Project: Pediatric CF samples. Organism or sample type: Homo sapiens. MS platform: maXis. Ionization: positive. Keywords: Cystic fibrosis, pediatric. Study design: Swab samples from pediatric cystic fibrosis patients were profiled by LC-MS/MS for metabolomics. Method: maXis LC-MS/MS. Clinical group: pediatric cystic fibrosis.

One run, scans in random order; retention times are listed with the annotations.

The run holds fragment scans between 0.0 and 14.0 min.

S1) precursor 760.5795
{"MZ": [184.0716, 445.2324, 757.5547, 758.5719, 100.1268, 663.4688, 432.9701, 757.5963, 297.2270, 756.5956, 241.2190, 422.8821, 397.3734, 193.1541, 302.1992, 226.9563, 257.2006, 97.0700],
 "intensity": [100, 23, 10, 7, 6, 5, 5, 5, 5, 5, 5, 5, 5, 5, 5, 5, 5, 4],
 "ann": ["C9H12O4+•", "", "", "", "", "", "", "", "", "", "", "", "", "", "", "", "", ""]}
Interpretation: [M+H]+ of PC 34:1, C42H82NO8P (rule-based lipid annotation). It comes off at 12.54 min.

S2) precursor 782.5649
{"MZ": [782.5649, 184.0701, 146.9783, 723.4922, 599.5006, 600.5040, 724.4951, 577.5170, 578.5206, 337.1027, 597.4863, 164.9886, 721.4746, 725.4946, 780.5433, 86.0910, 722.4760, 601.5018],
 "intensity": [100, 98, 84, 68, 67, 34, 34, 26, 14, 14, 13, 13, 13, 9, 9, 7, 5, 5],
 "ann": ["C42H82NNaO8P+ precursor", "", "", "C39H73NaO8P+ (loss of C3H9N)", "", "", "", "", "", "", "", "", "", "", "", "", "", ""]}
Interpretation: Composition C42H82NNaO8P+; not identified further. Class: Glycerophospholipids. It comes off at 8.89 min.

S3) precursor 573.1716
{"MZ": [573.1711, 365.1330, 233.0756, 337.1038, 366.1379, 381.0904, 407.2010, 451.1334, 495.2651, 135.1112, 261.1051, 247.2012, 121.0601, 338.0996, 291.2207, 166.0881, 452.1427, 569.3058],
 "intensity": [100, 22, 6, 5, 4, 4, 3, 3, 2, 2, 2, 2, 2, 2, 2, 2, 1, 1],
 "ann": ["C30H30NaO10+ precursor", "", "", "", "", "", "", "C23H24NaO8+ (loss of C7H6O2)", "", "", "", "", "", "", "", "", "", ""]}
Interpretation: Ion C30H30NaO10+, likely [M+Na]+ of C30H30O10; structure open. Class: Benzene and substituted derivatives. Another ion of the same compound would help confirm this. It comes off at 7.01 min.

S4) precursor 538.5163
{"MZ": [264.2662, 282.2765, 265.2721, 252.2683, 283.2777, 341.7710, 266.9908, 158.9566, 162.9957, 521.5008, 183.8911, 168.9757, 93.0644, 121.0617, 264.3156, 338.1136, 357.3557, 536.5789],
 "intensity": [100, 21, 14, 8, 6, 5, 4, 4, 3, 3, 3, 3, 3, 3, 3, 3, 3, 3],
 "ann": ["", "", "", "C17H34N+", "", "", "", "", "", "", "", "", "", "", "", "", "", ""]}
Interpretation: Fragments are those of a ceramide. Mass fits Cer 18:1;O2/16:0, C34H67NO3, as [M+H]+. It comes off at 12.36 min.

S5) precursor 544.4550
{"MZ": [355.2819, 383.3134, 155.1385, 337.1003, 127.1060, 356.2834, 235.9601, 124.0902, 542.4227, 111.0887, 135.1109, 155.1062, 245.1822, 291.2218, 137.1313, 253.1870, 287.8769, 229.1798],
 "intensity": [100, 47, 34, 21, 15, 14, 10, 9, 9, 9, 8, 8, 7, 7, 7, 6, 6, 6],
 "ann": ["C21H39O4+ (loss of C10H23NO2)", "C23H43O4+ (loss of C8H19NO2)", "", "", "", "", "", "", "", "", "", "C9H15O2+", "", "", "C10H17+", "", "", "C13H25O3+"]}
Interpretation: Ion C31H62NO6+, likely [M+NH4]+ of C31H58O6; structure open. Class: Glycerolipids. It comes off at 11.58 min.

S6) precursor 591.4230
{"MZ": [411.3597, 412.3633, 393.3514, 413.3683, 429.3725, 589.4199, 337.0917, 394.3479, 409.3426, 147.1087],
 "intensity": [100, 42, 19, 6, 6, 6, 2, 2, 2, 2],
 "ann": ["C29H47O+ (loss of C6H12O6)", "", "C29H45+ (loss of C6H14O7)", "", "C29H49O2+ (loss of C6H10O5)", "", "", "", "", ""]}
Interpretation: Ion C35H59O7+, likely [M+H]+ of C35H58O7; structure open. It comes off at 8.21 min.
Possible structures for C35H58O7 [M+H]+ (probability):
  CCC(CCC(C)C1CCC2C3C(=O)C=C4CC(OC5OC(CO)C(O)C(O)C5O)CCC4(C)C3CCC12C)C(C)C, p=0.47
  none of these, p=0.53
